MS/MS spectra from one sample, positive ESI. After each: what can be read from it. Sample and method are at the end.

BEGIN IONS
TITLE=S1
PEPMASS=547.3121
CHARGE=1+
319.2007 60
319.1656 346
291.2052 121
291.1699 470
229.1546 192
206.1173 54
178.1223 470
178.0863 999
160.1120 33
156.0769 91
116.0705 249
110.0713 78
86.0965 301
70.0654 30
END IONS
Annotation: C28H43N4O7+; most likely C28H42N4O7 as [M+H]+. No structure assigned. tR 216 s.
Fragment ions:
  86.0965 C5H12N+
  110.0713 C5H8N3+
  116.0705 C5H10NO2+
  156.0769 C6H10N3O2+
  178.0863 C10H12NO2+
  178.1223 C11H16NO+
  206.1173 C12H16NO2+
  229.1546 C11H21N2O3+
  291.1699 C16H23N2O3+
  319.1656 C17H23N2O4+
  319.2007 C18H27N2O3+

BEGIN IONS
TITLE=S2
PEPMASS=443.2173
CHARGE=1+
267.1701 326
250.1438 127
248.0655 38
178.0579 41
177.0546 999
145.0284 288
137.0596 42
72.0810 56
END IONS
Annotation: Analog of Diferuloyl putrescine (COc1cc(C=CC(=O)NCCCCNC(=O)C=Cc2ccc(O)c(OC)c2)ccc1O); mass difference +2.0157, +H2. So [M+H]+ of C24H30N2O6. Suggests two more hydrogens (a reduced form). The formula is firmer than the structure. tR 217 s.
Fragment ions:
  145.0284 C9H5O2+
  177.0546 C10H9O3+
  250.1438 C14H20NO3+
  267.1701 C14H23N2O3+

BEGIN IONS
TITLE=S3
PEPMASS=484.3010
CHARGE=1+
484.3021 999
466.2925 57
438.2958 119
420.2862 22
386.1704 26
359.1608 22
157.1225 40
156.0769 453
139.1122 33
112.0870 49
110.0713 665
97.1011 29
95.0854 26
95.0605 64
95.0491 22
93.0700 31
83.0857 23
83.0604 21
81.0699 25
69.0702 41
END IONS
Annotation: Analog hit: a known compound | CCCCCCCCCCCC(=O)NC(Cc1c[nH]cn1)C(=O)O | [M+H]+ | delta +146.0579 | +C6H10O4. Formula C24H41N3O7, [M+H]+. The scaffold is a hypothesis. tR 217 s.
Fragment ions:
  81.0699 C6H9+
  83.0604 C4H7N2+
  95.0605 C5H7N2+
  95.0854 C7H11+
  110.0713 C5H8N3+
  112.0870 C5H10N3+
  156.0769 C6H10N3O2+
  438.2958 C23H40N3O5+
  466.2925 C24H40N3O6+
  484.3021 precursor

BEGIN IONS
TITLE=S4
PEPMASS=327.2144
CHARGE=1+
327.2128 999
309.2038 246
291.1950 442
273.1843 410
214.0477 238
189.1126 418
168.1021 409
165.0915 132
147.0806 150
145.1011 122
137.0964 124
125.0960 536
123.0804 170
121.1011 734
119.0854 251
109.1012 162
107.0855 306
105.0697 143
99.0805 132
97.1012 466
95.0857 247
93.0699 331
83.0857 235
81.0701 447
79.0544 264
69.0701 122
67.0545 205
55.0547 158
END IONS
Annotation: No annotation. tR 217 s.

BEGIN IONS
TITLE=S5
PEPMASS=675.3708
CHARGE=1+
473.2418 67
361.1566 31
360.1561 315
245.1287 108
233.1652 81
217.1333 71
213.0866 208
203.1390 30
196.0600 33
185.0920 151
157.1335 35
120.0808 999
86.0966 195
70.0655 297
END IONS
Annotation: C33H51N6O9+; most likely C33H50N6O9 as [M+H]+. No structure assigned. tR 218 s.
Fragment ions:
  70.0655 C4H8N+
  86.0966 C5H12N+
  120.0808 C8H10N+
  185.0920 C8H13N2O3+
  213.0866 C9H13N2O4+
  217.1333 C13H17N2O+
  233.1652 C14H21N2O+
  245.1287 C14H17N2O2+
  360.1561 C18H22N3O5+

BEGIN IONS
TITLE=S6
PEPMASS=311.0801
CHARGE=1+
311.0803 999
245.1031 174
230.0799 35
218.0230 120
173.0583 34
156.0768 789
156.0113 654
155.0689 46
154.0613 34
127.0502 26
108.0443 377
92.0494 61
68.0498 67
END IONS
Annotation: C12H14N4O4S, seen as [M+H]+. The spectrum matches Sulfadimethoxine, COc1cc(NS(=O)(=O)c2ccc(N)cc2)nc(OC)n1 (MSI level 2). The spectrum does not separate it from Sulfadoxine (COc1ncnc(NS(=O)(=O)c2ccc(N)cc2)c1OC). tR 219 s.
Fragment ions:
  92.0494 C6H6N+
  108.0443 C6H6NO+
  127.0502 C5H7N2O2+
  154.0613 C6H8N3O2+
  156.0113 C6H6NO2S+
  156.0768 C6H10N3O2+
  218.0230 C6H8N3O4S+
  245.1031 C12H13N4O2+
  311.0803 precursor

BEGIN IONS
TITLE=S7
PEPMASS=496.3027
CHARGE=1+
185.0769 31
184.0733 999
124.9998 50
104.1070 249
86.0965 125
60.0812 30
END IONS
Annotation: Lipid PC 15:0 (C23H46NO8P, [M+H]+); chains and positions are not fixed. tR 219 s.
Fragment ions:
  86.0965 C5H12N+
  104.1070 C5H14NO+
  124.9998 C2H6O4P+
  184.0733 C5H15NO4P+

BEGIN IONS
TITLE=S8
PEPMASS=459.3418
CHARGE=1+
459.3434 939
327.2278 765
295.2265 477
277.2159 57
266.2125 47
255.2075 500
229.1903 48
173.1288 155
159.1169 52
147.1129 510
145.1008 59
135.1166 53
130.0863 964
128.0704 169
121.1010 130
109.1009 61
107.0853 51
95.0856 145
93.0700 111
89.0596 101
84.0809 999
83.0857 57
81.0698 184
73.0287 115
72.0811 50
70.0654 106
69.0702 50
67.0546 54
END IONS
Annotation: C24H47N2O6+; most likely C24H46N2O6 as [M+H]+. No structure assigned. tR 221 s.
Fragment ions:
  67.0546 C5H7+
  69.0702 C5H9+
  70.0654 C4H8N+
  72.0811 C4H10N+
  73.0287 C3H5O2+
  81.0698 C6H9+
  83.0857 C6H11+
  84.0809 C5H10N+
  93.0700 C7H9+
  95.0856 C7H11+
  107.0853 C8H11+
  109.1009 C8H13+
  121.1010 C9H13+
  128.0704 C6H10NO2+
  130.0863 C6H12NO2+
  135.1166 C10H15+
  145.1008 C11H13+
  147.1129 C6H15N2O2+
  159.1169 C12H15+
  173.1288 C8H17N2O2+
  229.1903 C12H25N2O2+
  255.2075 C14H27N2O2+
  266.2125 C16H28NO2+
  295.2265 C18H31O3+
  327.2278 C17H31N2O4+
  459.3434 precursor

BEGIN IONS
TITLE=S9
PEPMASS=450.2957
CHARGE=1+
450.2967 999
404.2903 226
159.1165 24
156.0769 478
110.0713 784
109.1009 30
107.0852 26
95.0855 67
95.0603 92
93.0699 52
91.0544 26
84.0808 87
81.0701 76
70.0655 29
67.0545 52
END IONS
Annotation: Best ion formula, uncertain: C24H40N3O5+. tR 222 s.
Fragment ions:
  67.0545 C5H7+
  81.0701 C6H9+
  84.0808 C5H10N+
  93.0699 C7H9+
  95.0603 C5H7N2+
  95.0855 C7H11+
  110.0713 C5H8N3+
  156.0769 C6H10N3O2+
  404.2903 C23H38N3O3+
  450.2967 precursor

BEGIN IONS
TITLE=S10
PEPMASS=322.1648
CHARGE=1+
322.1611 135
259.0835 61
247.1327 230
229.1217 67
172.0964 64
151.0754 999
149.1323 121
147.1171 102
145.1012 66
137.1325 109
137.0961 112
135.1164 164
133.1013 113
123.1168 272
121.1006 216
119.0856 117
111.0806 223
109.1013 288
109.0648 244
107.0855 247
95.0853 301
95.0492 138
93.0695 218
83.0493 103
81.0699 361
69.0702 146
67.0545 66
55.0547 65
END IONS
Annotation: Best ion formula, uncertain: C17H24NO5+. tR 222 s.
Fragment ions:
  55.0547 C4H7+
  67.0545 C5H7+
  69.0702 C5H9+
  81.0699 C6H9+
  83.0493 C5H7O+
  93.0695 C7H9+
  95.0492 C6H7O+
  95.0853 C7H11+
  107.0855 C8H11+
  109.0648 C7H9O+
  109.1013 C8H13+
  111.0806 C7H11O+
  119.0856 C9H11+
  121.1006 C9H13+
  123.1168 C9H15+
  133.1013 C10H13+
  135.1164 C10H15+
  137.0961 C9H13O+
  137.1325 C10H17+
  145.1012 C11H13+
  147.1171 C11H15+
  149.1323 C11H17+
  151.0754 C9H11O2+
  172.0964 C8H14NO3+
  229.1217 C15H17O2+
  247.1327 C15H19O3+
  322.1611 precursor

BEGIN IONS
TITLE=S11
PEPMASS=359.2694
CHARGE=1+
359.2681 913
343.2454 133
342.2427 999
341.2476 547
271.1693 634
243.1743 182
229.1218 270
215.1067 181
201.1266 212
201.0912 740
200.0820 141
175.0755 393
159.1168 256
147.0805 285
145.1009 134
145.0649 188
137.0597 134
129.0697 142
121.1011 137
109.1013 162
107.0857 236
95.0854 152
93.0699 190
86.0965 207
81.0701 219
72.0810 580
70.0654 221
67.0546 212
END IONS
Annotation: Level 4: C22H34N2O2 | [M+H]+. tR 223 s.
Fragment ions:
  67.0546 C5H7+
  70.0654 C4H8N+
  72.0810 C4H10N+
  81.0701 C6H9+
  86.0965 C5H12N+
  93.0699 C7H9+
  95.0854 C7H11+
  107.0857 C8H11+
  109.1013 C8H13+
  121.1011 C9H13+
  129.0697 C10H9+
  137.0597 C8H9O2+
  145.0649 C10H9O+
  145.1009 C11H13+
  147.0805 C10H11O+
  159.1168 C12H15+
  175.0755 C11H11O2+
  201.0912 C13H13O2+
  201.1266 C14H17O+
  215.1067 C14H15O2+
  229.1218 C15H17O2+
  243.1743 C17H23O+
  271.1693 C18H23O2+
  342.2427 C22H32NO2+
  359.2681 precursor

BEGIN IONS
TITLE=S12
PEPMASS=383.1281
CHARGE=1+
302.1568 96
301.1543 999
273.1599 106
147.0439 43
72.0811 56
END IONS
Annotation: No confident match or formula. tR 225 s.

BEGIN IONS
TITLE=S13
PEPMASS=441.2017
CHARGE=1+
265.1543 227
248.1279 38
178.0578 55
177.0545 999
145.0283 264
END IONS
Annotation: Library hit: Diferuloyl putrescine; C24H28N2O6; [M+H]+; COc1cc(C=CC(=O)NCCCCNC(=O)C=Cc2ccc(O)c(OC)c2)ccc1O. Class: Phenols. tR 226 s.
Fragment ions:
  145.0283 C9H5O2+
  177.0545 C10H9O3+ feruloyl acylium
  248.1279 C14H18NO3+ from *CCCCNC(=O)C=Cc1ccc(O)c(OC)c1
  265.1543 C14H21N2O3+ from *NCCCCNC(=O)C=Cc1ccc(O)c(OC)c1

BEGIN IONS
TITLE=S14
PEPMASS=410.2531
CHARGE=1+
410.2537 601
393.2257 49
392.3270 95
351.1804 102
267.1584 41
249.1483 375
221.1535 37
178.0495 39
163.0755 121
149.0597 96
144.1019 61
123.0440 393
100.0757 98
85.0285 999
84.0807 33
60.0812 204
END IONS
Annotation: Lipid: CAR 15:4;O2 (C22H35NO6, [M+H]+). Only the carbons, unsaturation and extra oxygens of the chain are known. tR 227 s.
Fragment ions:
  60.0812 C3H10N+
  85.0285 C4H5O2+
  100.0757 C5H10NO+
  123.0440 C7H7O2+
  144.1019 C7H14NO2+
  149.0597 C9H9O2+
  163.0755 C10H11O2+
  249.1483 C15H21O3+
  267.1584 C15H23O4+
  351.1804 C19H27O6+
  393.2257 C22H33O6+
  410.2537 precursor

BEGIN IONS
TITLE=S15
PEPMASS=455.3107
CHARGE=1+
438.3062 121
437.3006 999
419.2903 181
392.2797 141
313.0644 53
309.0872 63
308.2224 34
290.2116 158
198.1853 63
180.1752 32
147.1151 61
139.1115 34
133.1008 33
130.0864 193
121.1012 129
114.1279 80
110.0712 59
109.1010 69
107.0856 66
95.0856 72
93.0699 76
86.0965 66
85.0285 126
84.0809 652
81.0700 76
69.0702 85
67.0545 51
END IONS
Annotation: C24H43N2O6+; most likely C24H42N2O6 as [M+H]+. No structure assigned. tR 228 s.
Fragment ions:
  67.0545 C5H7+
  69.0702 C5H9+
  81.0700 C6H9+
  84.0809 C5H10N+
  85.0285 C4H5O2+
  86.0965 C5H12N+
  93.0699 C7H9+
  95.0856 C7H11+
  107.0856 C8H11+
  109.1010 C8H13+
  114.1279 C7H16N+
  121.1012 C9H13+
  130.0864 C6H12NO2+
  198.1853 C12H24NO+
  290.2116 C18H28NO2+
  392.2797 C23H38NO4+
  419.2903 C24H39N2O4+
  437.3006 C24H41N2O5+

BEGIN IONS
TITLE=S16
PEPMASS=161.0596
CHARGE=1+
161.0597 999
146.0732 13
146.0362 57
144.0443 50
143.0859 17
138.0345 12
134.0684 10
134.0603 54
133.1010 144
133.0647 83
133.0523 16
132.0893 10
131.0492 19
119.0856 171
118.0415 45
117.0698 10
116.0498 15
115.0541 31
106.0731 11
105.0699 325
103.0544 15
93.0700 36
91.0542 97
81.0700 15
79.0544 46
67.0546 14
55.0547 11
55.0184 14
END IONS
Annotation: Composition C10H9O2+; not identified further. tR 228 s.
Possible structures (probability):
  35% 2-Methoxycinnamic acid, COc1ccccc1C=CC(=O)O as [M+H-H2O]+
  3% 6-Methylcoumarin, Cc1ccc2oc(=O)ccc2c1 as [M+H]+
  62% other
Fragment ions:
  55.0184 C3H3O+
  79.0544 C6H7+
  91.0542 C7H7+
  103.0544 C8H7+
  105.0699 C8H9+
  115.0541 C9H7+
  118.0415 C8H6O+•
  131.0492 C9H7O+
  133.0647 C9H9O+
  146.0362 C9H6O2+•
  161.0597 precursor

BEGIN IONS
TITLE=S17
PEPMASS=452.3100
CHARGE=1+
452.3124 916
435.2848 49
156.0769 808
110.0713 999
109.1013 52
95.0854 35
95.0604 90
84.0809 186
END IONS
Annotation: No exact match. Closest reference: His-CA, CC(CCC(=O)NC(Cc1c[nH]cn1)C(=O)O)C1CCC2C3C(O)CC4CC(O)CCC4(C)C3CC(O)C12C ([M+H-H2O]+ 528.3432), shifted by -76.0313 (-C6H4). That gives C24H42N3O5+. The link is tentative. tR 228 s.
Fragment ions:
  95.0604 C5H7N2+
  95.0854 C7H11+
  109.1013 C8H13+
  110.0713 C5H8N3+
  156.0769 C6H10N3O2+
  452.3124 precursor

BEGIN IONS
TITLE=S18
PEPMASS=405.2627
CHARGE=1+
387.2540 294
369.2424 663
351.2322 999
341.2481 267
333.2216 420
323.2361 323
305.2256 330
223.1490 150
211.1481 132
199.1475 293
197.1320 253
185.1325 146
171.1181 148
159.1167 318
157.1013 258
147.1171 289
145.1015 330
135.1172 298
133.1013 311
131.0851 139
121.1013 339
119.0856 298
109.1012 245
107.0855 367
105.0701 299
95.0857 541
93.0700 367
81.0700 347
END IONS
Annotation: C24H37O5+; most likely C24H36O5 as [M+H]+. No structure assigned. Likely class: Steroids and steroid derivatives. tR 228 s.
Possible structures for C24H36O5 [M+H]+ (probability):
  7% 6,7-diketolithocholic acid, CC(CCC(=O)O)C1CCC2C3C(=O)C(=O)C4CC(O)CCC4(C)C3CCC12C
  4% 2beta,3beta-Dihydroxy-6-oxo-5alpha-chol-7-en-24-oic acid, CC(CCC(=O)O)C1CCC2C3=CC(=O)C4CC(O)C(O)CC4(C)C3CCC21C
  89% other
Fragment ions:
  81.0700 C6H9+
  93.0700 C7H9+
  95.0857 C7H11+
  105.0701 C8H9+
  107.0855 C8H11+
  109.1012 C8H13+
  119.0856 C9H11+
  121.1013 C9H13+
  131.0851 C10H11+
  133.1013 C10H13+
  135.1172 C10H15+
  145.1015 C11H13+
  147.1171 C11H15+
  157.1013 C12H13+
  159.1167 C12H15+
  185.1325 C14H17+
  197.1320 C15H17+
  199.1475 C15H19+
  211.1481 C16H19+
  305.2256 C23H29+
  323.2361 C23H31O+
  333.2216 C24H29O+
  341.2481 C23H33O2+
  351.2322 C24H31O2+
  369.2424 C24H33O3+
  387.2540 C24H35O4+

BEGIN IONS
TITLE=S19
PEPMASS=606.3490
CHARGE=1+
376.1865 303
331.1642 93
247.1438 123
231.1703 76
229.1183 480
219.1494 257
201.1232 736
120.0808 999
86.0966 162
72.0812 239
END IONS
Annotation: C30H48N5O8+; most likely C30H47N5O8 as [M+H]+. No structure assigned. Likely class: Carboxylic acids and derivatives. tR 229 s.
Fragment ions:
  72.0812 C4H10N+
  86.0966 C5H12N+
  120.0808 C8H10N+
  201.1232 C9H17N2O3+
  219.1494 C13H19N2O+
  229.1183 C10H17N2O4+
  231.1703 C11H23N2O3+
  247.1438 C14H19N2O2+
  331.1642 C18H23N2O4+
  376.1865 C19H26N3O5+

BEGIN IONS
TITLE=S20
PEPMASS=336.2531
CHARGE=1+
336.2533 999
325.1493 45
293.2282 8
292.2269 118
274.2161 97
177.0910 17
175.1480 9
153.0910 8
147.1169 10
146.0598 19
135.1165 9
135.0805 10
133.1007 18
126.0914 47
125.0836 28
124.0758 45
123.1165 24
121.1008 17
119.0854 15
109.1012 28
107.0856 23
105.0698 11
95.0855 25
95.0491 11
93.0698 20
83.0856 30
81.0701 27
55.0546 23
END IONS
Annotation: Composition C20H34NO3+; not identified further. tR 229 s.
Fragment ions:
  55.0546 C4H7+
  81.0701 C6H9+
  83.0856 C6H11+
  93.0698 C7H9+
  95.0491 C6H7O+
  95.0855 C7H11+
  105.0698 C8H9+
  107.0856 C8H11+
  109.1012 C8H13+
  119.0854 C9H11+
  121.1008 C9H13+
  123.1165 C9H15+
  124.0758 C7H10NO+
  126.0914 C7H12NO+
  133.1007 C10H13+
  135.0805 C9H11O+
  135.1165 C10H15+
  146.0598 C9H8NO+
  147.1169 C11H15+
  153.0910 C9H13O2+
  175.1480 C13H19+
  177.0910 C11H13O2+
  274.2161 C18H28NO+
  292.2269 C18H30NO2+
  336.2533 precursor

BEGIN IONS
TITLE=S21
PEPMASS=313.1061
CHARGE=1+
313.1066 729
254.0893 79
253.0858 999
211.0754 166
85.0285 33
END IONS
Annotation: Best ion formula, uncertain: C18H17O5+. tR 233 s.
Possible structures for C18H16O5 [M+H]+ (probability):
  26% Combretastatin D-1, O=C1CCc2ccc(O)c(c2)Oc2ccc(cc2)C2OC2CO1
  4% O=C1CCc2ccc(O)c(c2)Oc2cccc(c2)C2OC2CO1
  70% other
Fragment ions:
  211.0754 C14H11O2+
  253.0858 C16H13O3+
  313.1066 precursor

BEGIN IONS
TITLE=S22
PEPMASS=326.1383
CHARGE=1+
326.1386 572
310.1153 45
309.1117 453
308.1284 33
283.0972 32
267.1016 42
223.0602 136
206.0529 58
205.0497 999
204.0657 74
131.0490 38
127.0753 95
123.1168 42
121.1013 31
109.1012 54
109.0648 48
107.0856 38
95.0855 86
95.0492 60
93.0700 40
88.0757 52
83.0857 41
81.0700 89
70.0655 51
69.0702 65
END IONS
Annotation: Composition C19H20NO4+; not identified further. tR 233 s.
Fragment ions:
  69.0702 C5H9+
  70.0655 C4H8N+
  81.0700 C6H9+
  83.0857 C6H11+
  88.0757 C4H10NO+
  95.0492 C6H7O+
  95.0855 C7H11+
  109.0648 C7H9O+
  109.1012 C8H13+
  123.1168 C9H15+
  127.0753 C7H11O2+
  204.0657 C11H10NO3+
  205.0497 C11H9O4+
  267.1016 C17H15O3+
  309.1117 C19H17O4+
  326.1386 precursor

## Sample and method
Organism or sample type: Homo sapiens
Mass spectrometer: Q Exactive
Preparation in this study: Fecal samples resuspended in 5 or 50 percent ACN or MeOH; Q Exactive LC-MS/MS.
Study design: A practice dataset for characterizing human fecal extracts. Feces were resuspended in different solvents (acetonitrile or methanol) at two concentrations (5 and 50), with solvent controls, blank injections, washes and a standard mix.
Material: feces
Extract: 5% acetonitrile
Project: Fecal characterization test dataset
MassIVE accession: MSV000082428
